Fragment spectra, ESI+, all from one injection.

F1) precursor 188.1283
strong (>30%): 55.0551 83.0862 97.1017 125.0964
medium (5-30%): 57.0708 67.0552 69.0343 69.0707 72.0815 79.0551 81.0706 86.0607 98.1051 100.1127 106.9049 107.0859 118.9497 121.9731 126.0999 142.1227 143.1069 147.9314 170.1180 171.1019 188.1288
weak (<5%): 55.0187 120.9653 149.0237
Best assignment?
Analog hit: Azelaic acid | O=C(O)CCCCCCCC(=O)O | [M+H]+ | delta -0.9840 | +HN -O. That gives C9H17NO3 ([M+H]+). Most simply O replaced by NH (such as acid to amide), position undetermined. The formula is firmer than the structure. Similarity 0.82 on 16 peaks. Observed at 6.0 min.
Peak formulas, by exact mass: 188.1288 = precursor; 171.1019 = C9H15O3+ (NH3 lost); 170.1180 = C9H16NO2+ (H2O lost); 143.1069 = C8H15O2+ (CH3NO lost); 142.1227 = C8H16NO+ (CH2O2 lost); 125.0964 = C8H13O+ (CH5NO2 lost); 107.0859 = C8H11+ (CH7NO3 lost); 100.1127 = C6H14N+ (C3H4O3 lost); 97.1017 = C7H13+ (C2H5NO3 lost); 86.0607 = C4H8NO+; 83.0862 = C6H11+; 81.0706 = C6H9+; 79.0551 = C6H7+; 69.0707 = C5H9+; 69.0343 = C4H5O+; 67.0552 = C5H7+; 55.0551 = C4H7+; 55.0187 = C3H3O+

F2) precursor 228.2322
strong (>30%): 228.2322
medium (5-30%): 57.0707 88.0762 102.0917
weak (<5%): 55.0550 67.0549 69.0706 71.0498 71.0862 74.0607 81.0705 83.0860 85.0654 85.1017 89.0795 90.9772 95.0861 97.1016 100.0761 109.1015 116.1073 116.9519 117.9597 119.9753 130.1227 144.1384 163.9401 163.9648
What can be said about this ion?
Tetradecanamide, CCCCCCCCCCCCCC(N)=O or a close isomer (C14H29NO, [M+H]+). Likely class: Fatty Acyls. Confidence 0.91. Observed at 5.8 min.
Peak formulas, by exact mass: 228.2322 = precursor; 144.1384 = C8H18NO+ (C6H12 lost); 130.1227 = C7H16NO+ (C7H14 lost); 116.1073 = C6H14NO+; 109.1015 = C8H13+; 102.0917 = C5H12NO+; 100.0761 = C5H10NO+; 97.1016 = C7H13+; 95.0861 = C7H11+; 88.0762 = C4H10NO+; 85.1017 = C6H13+; 85.0654 = C5H9O+; 83.0860 = C6H11+; 81.0705 = C6H9+; 74.0607 = C3H8NO+; 71.0862 = C5H11+; 71.0498 = C4H7O+; 69.0706 = C5H9+; 67.0549 = C5H7+; 57.0707 = C4H9+; 55.0550 = C4H7+
Ranked candidates for C14H29NO [M+H]+: Tetradecanamide, CCCCCCCCCCCCCC(N)=O: 0.91; not listed: 0.09

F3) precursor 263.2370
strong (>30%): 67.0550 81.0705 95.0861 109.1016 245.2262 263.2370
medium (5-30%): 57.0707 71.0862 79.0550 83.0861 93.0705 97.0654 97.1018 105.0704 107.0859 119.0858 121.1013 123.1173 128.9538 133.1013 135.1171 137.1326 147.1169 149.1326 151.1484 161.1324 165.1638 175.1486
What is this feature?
Composition C18H31O+; not identified further. Likely class: Fatty Acyls. Confidence 1.00. Observed at 6.2 min.
Peak formulas, by exact mass: 263.2370 = precursor; 245.2262 = C18H29+ (H2O lost); 175.1486 = C13H19+ (C5H12O lost); 165.1638 = C12H21+ (C6H10O lost); 161.1324 = C12H17+; 151.1484 = C11H19+; 149.1326 = C11H17+; 147.1169 = C11H15+; 137.1326 = C10H17+; 135.1171 = C10H15+; 133.1013 = C10H13+; 123.1173 = C9H15+; 121.1013 = C9H13+; 119.0858 = C9H11+; 109.1016 = C8H13+; 107.0859 = C8H11+; 105.0704 = C8H9+; 97.1018 = C7H13+; 97.0654 = C6H9O+; 95.0861 = C7H11+; 93.0705 = C7H9+; 83.0861 = C6H11+; 81.0705 = C6H9+; 79.0550 = C6H7+; 71.0862 = C5H11+; 67.0550 = C5H7+; 57.0707 = C4H9+

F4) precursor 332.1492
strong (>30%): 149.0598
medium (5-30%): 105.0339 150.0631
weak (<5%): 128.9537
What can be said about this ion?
Best structure, with high confidence: Diethylene glycol dibenzoate, O=C(OCCOCCOC(=O)c1ccccc1)c1ccccc1 (C18H18O5, [M+NH4]+). Likely class: Benzene and substituted derivatives. Confidence 0.97. Observed at 5.0 min.
Peak formulas, by exact mass: 149.0598 = C9H9O2+; 105.0339 = C7H5O+ benzoyl
Ranked candidates for C18H18O5 [M+NH4]+: Diethylene glycol dibenzoate, O=C(OCCOCCOC(=O)c1ccccc1)c1ccccc1: 0.97; not listed: 0.03

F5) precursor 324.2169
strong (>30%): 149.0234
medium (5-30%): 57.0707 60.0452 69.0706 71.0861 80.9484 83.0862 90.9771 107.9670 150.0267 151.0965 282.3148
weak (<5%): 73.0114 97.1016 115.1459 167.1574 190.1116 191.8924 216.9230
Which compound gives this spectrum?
C18H30NO4+; most likely C18H26O4 as [M+NH4]+. No structure assigned. Likely class: Benzene and substituted derivatives. Confidence 0.97. Observed at 5.8 min.
Peak formulas, by exact mass: 151.0965 = C6H15O4+; 149.0234 = C8H5O3+; 97.1016 = C7H13+; 83.0862 = C6H11+; 71.0861 = C5H11+; 69.0706 = C5H9+; 57.0707 = C4H9+
Ranked candidates for C18H26O4 [M+NH4]+: Dipentyl phthalate, CCCCCOC(=O)c1ccccc1C(=O)OCCCCC: 0.14; Monoisodecyl phthalate, CC(C)CCCCCCCOC(=O)c1ccccc1C(=O)O: 0.03; not listed: 0.83

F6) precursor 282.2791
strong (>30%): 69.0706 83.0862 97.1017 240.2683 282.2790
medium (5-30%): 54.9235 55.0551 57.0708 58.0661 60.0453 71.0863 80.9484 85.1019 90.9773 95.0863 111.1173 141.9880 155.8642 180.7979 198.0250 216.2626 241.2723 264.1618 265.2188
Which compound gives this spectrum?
Composition C18H36NO+; not identified further. Confidence 1.00. Observed at 4.9 min.
Peak formulas, by exact mass: 282.2790 = precursor; 111.1173 = C8H15+; 97.1017 = C7H13+; 95.0863 = C7H11+; 85.1019 = C6H13+; 83.0862 = C6H11+; 71.0863 = C5H11+; 69.0706 = C5H9+; 60.0453 = C2H6NO+; 58.0661 = C3H8N+; 57.0708 = C4H9+; 55.0551 = C4H7+
Ranked candidates: N-[(E)-hexadec-2-enyl]acetamide, CCCCCCCCCCCCCC=CCNC(C)=O as [M+H]+: 0.26; N-[(2S,3R)-3-hydroxyhexadecan-2-yl]acetamide, CCCCCCCCCCCCCC(O)C(C)NC(C)=O as [M+H-H2O]+: 0.08; not listed: 0.66

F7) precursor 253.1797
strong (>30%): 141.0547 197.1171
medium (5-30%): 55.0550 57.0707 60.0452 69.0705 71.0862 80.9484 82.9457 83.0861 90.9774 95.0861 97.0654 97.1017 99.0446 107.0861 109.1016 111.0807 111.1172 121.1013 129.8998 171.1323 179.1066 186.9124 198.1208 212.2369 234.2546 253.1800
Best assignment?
C15H25O3+; most likely C15H24O3 as [M+H]+. No structure assigned. Confidence 0.93. Observed at 5.0 min.
Peak formulas, by exact mass: 253.1800 = precursor; 197.1171 = C11H17O3+ (C4H8 lost); 179.1066 = C11H15O2+ (C4H10O lost); 141.0547 = C7H9O3+; 121.1013 = C9H13+; 111.1172 = C8H15+; 111.0807 = C7H11O+; 109.1016 = C8H13+; 107.0861 = C8H11+; 99.0446 = C5H7O2+; 97.1017 = C7H13+; 97.0654 = C6H9O+; 95.0861 = C7H11+; 83.0861 = C6H11+; 71.0862 = C5H11+; 69.0705 = C5H9+; 57.0707 = C4H9+; 55.0550 = C4H7+

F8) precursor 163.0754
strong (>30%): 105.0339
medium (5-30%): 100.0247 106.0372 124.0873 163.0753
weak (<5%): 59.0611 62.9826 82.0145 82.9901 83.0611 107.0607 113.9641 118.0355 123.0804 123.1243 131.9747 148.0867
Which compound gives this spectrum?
Composition C10H11O2+; not identified further. Confidence 0.99. Observed at 5.6 min.
Peak formulas, by exact mass: 163.0753 = precursor; 105.0339 = C7H5O+ (C3H6O lost)
Ranked candidates: Benzoylacetone, CC(=O)CC(=O)c1ccccc1 as [M+H]+: 0.41; Allyl benzoate, C=CCOC(=O)c1ccccc1 as [M+H]+: 0.06; 3-hydroxypropyl benzoate, O=C(OCCCO)c1ccccc1 as [M+H-H2O]+: 0.03; not listed: 0.50

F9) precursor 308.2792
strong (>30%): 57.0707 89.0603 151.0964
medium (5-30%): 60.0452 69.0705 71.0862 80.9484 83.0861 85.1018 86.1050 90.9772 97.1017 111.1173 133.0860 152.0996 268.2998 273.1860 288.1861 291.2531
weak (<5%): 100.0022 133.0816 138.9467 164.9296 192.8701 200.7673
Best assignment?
C16H38NO4+; most likely C16H34O4 as [M+NH4]+. No structure assigned. Likely class: Organooxygen compounds. Confidence 0.95. Observed at 5.4 min.
Peak formulas, by exact mass: 291.2531 = C16H35O4+ (NH3 lost); 151.0964 = C6H15O4+; 111.1173 = C8H15+; 97.1017 = C7H13+; 85.1018 = C6H13+; 83.0861 = C6H11+; 71.0862 = C5H11+; 69.0705 = C5H9+; 57.0707 = C4H9+
Ranked candidates for C16H34O4 [M+NH4]+: 2-[2-(2-decoxyethoxy)ethoxy]ethanol, CCCCCCCCCCOCCOCCOCCO: 0.49; 2-[2-[2-(8-methylnonoxy)ethoxy]ethoxy]ethanol, CC(C)CCCCCCCOCCOCCOCCO: 0.14; 2-[2-[2-(3-methylnonoxy)ethoxy]ethoxy]ethanol, CCCCCCC(C)CCOCCOCCOCCO: 0.06; 2-[2-[2-(7-methylnonoxy)ethoxy]ethoxy]ethanol, CCC(C)CCCCCCOCCOCCOCCO: 0.04; not listed: 0.27

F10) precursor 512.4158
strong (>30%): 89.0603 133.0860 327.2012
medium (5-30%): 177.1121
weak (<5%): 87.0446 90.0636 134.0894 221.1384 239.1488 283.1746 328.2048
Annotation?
C26H58NO8+; most likely C26H54O8 as [M+NH4]+. No structure assigned. Likely class: Organooxygen compounds. Confidence 0.96. Observed at 5.9 min.
Peak formulas, by exact mass: 327.2012 = C14H31O8+; 177.1121 = C8H17O4+; 133.0860 = C6H13O3+; 89.0603 = C4H9O2+
Ranked candidates for C26H54O8 [M+NH4]+: Dodecylheptaglycol, CCCCCCCCCCCCOCCOCCOCCOCCOCCOCCOCCO: 0.30; CCCCCCCCCCC(C)OCCOCCOCCOCCOCCOCCOCCO (in silico): 0.05; not listed: 0.65

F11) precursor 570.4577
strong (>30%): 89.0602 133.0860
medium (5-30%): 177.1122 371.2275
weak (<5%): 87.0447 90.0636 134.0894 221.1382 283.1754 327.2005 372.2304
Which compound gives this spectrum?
C29H64NO9+; most likely C29H60O9 as [M+NH4]+. No structure assigned. Likely class: Organooxygen compounds. Confidence 0.96. Observed at 6.2 min.
Peak formulas, by exact mass: 371.2275 = C16H35O9+; 177.1122 = C8H17O4+; 133.0860 = C6H13O3+; 89.0602 = C4H9O2+; 87.0447 = C4H7O2+
Ranked candidates for C29H60O9 [M+NH4]+: CCCCCCCCCCCC(C)OCCOCCOCCOCCOCCOCCOCCOCCO: 0.26; CCCCCCCCCCCCCOCCOCCOCCOCCOCCOCCOCCOCCO: 0.14; CCCCCCCCCCC(CC)OCCOCCOCCOCCOCCOCCOCCOCCO (in silico): 0.04; CCCCCCC(CCCCCC)OCCOCCOCCOCCOCCOCCOCCOCCO (in silico): 0.03; not listed: 0.53

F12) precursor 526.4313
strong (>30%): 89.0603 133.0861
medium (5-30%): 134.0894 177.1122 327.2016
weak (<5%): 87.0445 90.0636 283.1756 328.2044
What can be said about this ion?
C27H60NO8+; most likely C27H56O8 as [M+NH4]+. No structure assigned. Likely class: Organooxygen compounds. Confidence 0.90. Observed at 6.2 min.
Peak formulas, by exact mass: 327.2016 = C14H31O8+
Ranked candidates for C27H56O8 [M+NH4]+: CCCCCCCCCCCCCOCCOCCOCCOCCOCCOCCOCCO: 0.18; CCCCCCCCCCCC(C)OCCOCCOCCOCCOCCOCCOCCO (in silico): 0.06; not listed: 0.76

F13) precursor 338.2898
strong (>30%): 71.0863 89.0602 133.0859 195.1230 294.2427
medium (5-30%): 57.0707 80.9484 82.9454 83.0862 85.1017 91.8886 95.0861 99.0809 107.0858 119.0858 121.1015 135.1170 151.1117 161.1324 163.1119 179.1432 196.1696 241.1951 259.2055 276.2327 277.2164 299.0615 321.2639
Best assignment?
C17H40NO5+; most likely C17H36O5 as [M+NH4]+. No structure assigned. Likely class: Organooxygen compounds. Confidence 0.95. Observed at 5.1 min.
Peak formulas, by exact mass: 321.2639 = C17H37O5+ (NH3 lost); 195.1230 = C8H19O5+; 179.1432 = C12H19O+; 163.1119 = C11H15O+; 161.1324 = C12H17+; 151.1117 = C10H15O+; 135.1170 = C10H15+; 121.1015 = C9H13+; 119.0858 = C9H11+; 107.0858 = C8H11+; 99.0809 = C6H11O+; 95.0861 = C7H11+; 85.1017 = C6H13+; 83.0862 = C6H11+; 71.0863 = C5H11+; 57.0707 = C4H9+
Ranked candidates for C17H36O5 [M+NH4]+: 2-[2-[2-(2-nonoxyethoxy)ethoxy]ethoxy]ethanol, CCCCCCCCCOCCOCCOCCOCCO: 0.10; 2-[2-[2-[2-(6-methyloctoxy)ethoxy]ethoxy]ethoxy]ethanol, CCC(C)CCCCCOCCOCCOCCOCCO: 0.05; 2-[2-[2-[2-(7-methyloctoxy)ethoxy]ethoxy]ethoxy]ethanol, CC(C)CCCCCCOCCOCCOCCOCCO: 0.03; not listed: 0.82

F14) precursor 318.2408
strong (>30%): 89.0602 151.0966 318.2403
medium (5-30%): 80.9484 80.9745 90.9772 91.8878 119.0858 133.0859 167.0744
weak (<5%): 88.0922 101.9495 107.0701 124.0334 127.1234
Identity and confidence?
Composition C18H33NNaO2+; not identified further. Another ion of the same compound would help confirm this. Confidence 0.97. Observed at 6.0 min.
Peak formulas, by exact mass: 318.2403 = precursor; 119.0858 = C9H11+

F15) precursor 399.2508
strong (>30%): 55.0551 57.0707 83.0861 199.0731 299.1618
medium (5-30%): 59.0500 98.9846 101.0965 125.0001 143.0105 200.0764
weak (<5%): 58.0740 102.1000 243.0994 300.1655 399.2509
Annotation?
Best structure, with high confidence: Tri(butoxyethyl)phosphate, CCCCOCCOP(=O)(OCCOCCCC)OCCOCCCC (C18H39O7P, [M+H]+). Likely class: Organic phosphoric acids and derivatives. Confidence 0.97. Observed at 5.6 min.
Peak formulas, by exact mass: 399.2509 = precursor; 299.1618 = C12H28O6P+; 199.0731 = C6H16O5P+; 143.0105 = C2H8O5P+; 125.0001 = C2H6O4P+; 101.0965 = C6H13O+; 98.9846 = H4O4P+; 83.0861 = C6H11+; 59.0500 = C3H7O+; 57.0707 = C4H9+; 55.0551 = C4H7+
Ranked candidates for C18H39O7P [M+H]+: Tri(butoxyethyl)phosphate, CCCCOCCOP(=O)(OCCOCCCC)OCCOCCCC: 0.97; not listed: 0.03

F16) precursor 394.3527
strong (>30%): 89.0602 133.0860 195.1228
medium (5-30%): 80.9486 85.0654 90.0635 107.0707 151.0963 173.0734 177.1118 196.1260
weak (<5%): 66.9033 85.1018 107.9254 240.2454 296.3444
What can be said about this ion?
C21H48NO5+; most likely C21H44O5 as [M+NH4]+. No structure assigned. Likely class: Organooxygen compounds. Confidence 0.97. Observed at 6.3 min.
Peak formulas, by exact mass: 195.1228 = C8H19O5+; 151.0963 = C6H15O4+; 107.0707 = C4H11O3+; 85.1018 = C6H13+; 85.0654 = C5H9O+
Ranked candidates for C21H44O5 [M+NH4]+: 2-[2-[2-(2-tridecoxyethoxy)ethoxy]ethoxy]ethanol, CCCCCCCCCCCCCOCCOCCOCCOCCO: 0.13; 2-[2-[2-(2-tridecan-7-yloxyethoxy)ethoxy]ethoxy]ethanol, CCCCCCC(CCCCCC)OCCOCCOCCOCCO: 0.06; CCCCCCCCCCCC(C)OCCOCCOCCOCCO (in silico): 0.04; not listed: 0.77

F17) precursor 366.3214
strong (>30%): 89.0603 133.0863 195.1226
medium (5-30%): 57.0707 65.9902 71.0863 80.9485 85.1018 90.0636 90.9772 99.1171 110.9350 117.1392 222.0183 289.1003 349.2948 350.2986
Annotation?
C19H44NO5+; most likely C19H40O5 as [M+NH4]+. No structure assigned. Likely class: Organooxygen compounds. Confidence 0.95. Observed at 5.8 min.
Peak formulas, by exact mass: 349.2948 = C19H41O5+ (NH3 lost); 195.1226 = C8H19O5+; 99.1171 = C7H15+; 85.1018 = C6H13+; 71.0863 = C5H11+; 57.0707 = C4H9+
Ranked candidates for C19H40O5 [M+NH4]+: 2-[2-[2-(2-undecoxyethoxy)ethoxy]ethoxy]ethanol, CCCCCCCCCCCOCCOCCOCCOCCO: 0.50; 2-[2-[2-[2-(9-methyldecoxy)ethoxy]ethoxy]ethoxy]ethanol, CC(C)CCCCCCCCOCCOCCOCCOCCO: 0.04; not listed: 0.46

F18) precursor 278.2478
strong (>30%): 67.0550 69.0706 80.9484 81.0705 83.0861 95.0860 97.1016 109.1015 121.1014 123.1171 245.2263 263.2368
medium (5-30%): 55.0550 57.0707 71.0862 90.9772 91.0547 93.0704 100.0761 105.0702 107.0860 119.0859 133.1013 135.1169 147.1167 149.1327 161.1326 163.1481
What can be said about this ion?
Ion formula probably C18H32NO+. Confidence 0.90. Observed at 5.1 min.
Peak formulas, by exact mass: 163.1481 = C12H19+; 161.1326 = C12H17+; 149.1327 = C11H17+; 147.1167 = C11H15+; 135.1169 = C10H15+; 133.1013 = C10H13+; 123.1171 = C9H15+; 121.1014 = C9H13+; 119.0859 = C9H11+; 109.1015 = C8H13+; 107.0860 = C8H11+; 105.0702 = C8H9+; 100.0761 = C5H10NO+; 97.1016 = C7H13+; 95.0860 = C7H11+; 93.0704 = C7H9+; 91.0547 = C7H7+; 83.0861 = C6H11+; 81.0705 = C6H9+; 71.0862 = C5H11+; 69.0706 = C5H9+; 67.0550 = C5H7+; 57.0707 = C4H9+; 55.0550 = C4H7+

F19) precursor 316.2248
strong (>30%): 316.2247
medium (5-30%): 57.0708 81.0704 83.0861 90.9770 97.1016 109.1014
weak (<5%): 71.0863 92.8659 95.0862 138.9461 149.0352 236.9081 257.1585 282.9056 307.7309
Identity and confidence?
Composition C18H31NNaO2+; not identified further. Another ion of the same compound would help confirm this. Confidence 0.98. Observed at 5.1 min.
Peak formulas, by exact mass: 316.2247 = precursor; 109.1014 = C8H13+; 97.1016 = C7H13+; 95.0862 = C7H11+; 83.0861 = C6H11+; 81.0704 = C6H9+; 71.0863 = C5H11+; 57.0708 = C4H9+

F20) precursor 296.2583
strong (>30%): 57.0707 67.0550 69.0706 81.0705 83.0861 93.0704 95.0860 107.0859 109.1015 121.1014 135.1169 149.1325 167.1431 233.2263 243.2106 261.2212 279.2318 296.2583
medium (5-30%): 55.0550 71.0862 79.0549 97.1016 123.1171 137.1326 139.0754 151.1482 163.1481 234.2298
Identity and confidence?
Composition C18H34NO2+; not identified further. Confidence 0.98. Observed at 5.5 min.
Peak formulas, by exact mass: 296.2583 = precursor; 279.2318 = C18H31O2+ (NH3 lost); 261.2212 = C18H29O+ (H2O + NH3 lost); 243.2106 = C18H27+ (2 H2O + NH3 lost); 233.2263 = C17H29+ (CH5NO2 lost); 167.1431 = C11H19O+; 163.1481 = C12H19+; 151.1482 = C11H19+; 149.1325 = C11H17+; 139.0754 = C8H11O2+; 137.1326 = C10H17+; 135.1169 = C10H15+; 123.1171 = C9H15+; 121.1014 = C9H13+; 109.1015 = C8H13+; 107.0859 = C8H11+; 97.1016 = C7H13+; 95.0860 = C7H11+; 93.0704 = C7H9+; 83.0861 = C6H11+; 81.0705 = C6H9+; 79.0549 = C6H7+; 71.0862 = C5H11+; 69.0706 = C5H9+; 67.0550 = C5H7+; 57.0707 = C4H9+; 55.0550 = C4H7+

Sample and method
Mass spectrometer: Q Exactive
Study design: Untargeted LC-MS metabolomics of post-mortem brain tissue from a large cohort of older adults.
Run type: blank
Data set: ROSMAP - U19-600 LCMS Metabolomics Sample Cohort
